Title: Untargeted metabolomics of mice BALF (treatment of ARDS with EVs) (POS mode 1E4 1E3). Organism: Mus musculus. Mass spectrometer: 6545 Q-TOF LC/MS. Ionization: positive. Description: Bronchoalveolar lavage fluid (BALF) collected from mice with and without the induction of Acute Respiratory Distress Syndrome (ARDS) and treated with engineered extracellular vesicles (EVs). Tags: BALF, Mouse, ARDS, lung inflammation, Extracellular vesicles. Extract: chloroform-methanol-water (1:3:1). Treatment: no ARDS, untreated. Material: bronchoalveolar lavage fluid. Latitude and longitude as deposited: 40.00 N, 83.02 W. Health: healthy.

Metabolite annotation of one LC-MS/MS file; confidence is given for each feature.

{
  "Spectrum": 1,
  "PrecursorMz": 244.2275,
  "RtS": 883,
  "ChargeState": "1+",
  "peaks": [[57.0703, 54, "C4H9+"], [59.0496, 33, "C3H7O+"], [67.0535, 39, "C5H7+"], [95.0861, 100, "C7H11+"], [97.0664, 64], [107.0851, 38, "C8H11+"], [109.1011, 45, "C8H13+"], [125.0959, 48, "C8H13O+"], [135.1176, 33], [153.1280, 25]]
}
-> The ion is C14H30NO2+.

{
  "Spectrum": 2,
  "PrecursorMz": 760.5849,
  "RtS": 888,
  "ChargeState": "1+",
  "peaks": [[86.0958, 6, "C5H12N+"], [184.0728, 100, "C5H15NO4P+"], [185.0760, 11], [265.1477, 3], [274.1494, 4], [760.5818, 10, "C42H83NO8P+ (precursor)"]]
}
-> phosphatidylcholine; PC 34:1; C42H82NO8P; [M+H]+.

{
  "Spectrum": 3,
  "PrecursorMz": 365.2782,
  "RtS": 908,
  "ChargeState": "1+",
  "peaks": [[64.0484, 6], [81.0665, 3], [126.0521, 94, "C4H9NNaO2+"], [152.1024, 6], [235.9223, 6], [240.2328, 39, "C15H30NO+"], [262.2147, 91, "C15H29NNaO+"], [307.2722, 93, "C17H36N2NaO+ (loss of C2H2O2)"], [321.2844, 15], [365.2768, 100, "C19H38N2NaO3+ (precursor)"]]
}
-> [M+Na]+ of C19H38N2O3: Lauramidopropyl betaine, CCCCCCCCCCCC(=O)NCCC[N+](C)(C)CC(=O)[O-], or an isomer much like it. Likely class: Carboxylic acids and derivatives.
Chance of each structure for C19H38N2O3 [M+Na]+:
  Lauramidopropyl betaine, CCCCCCCCCCCC(=O)NCCC[N+](C)(C)CC(=O)[O-]: 93%
  other: 7%
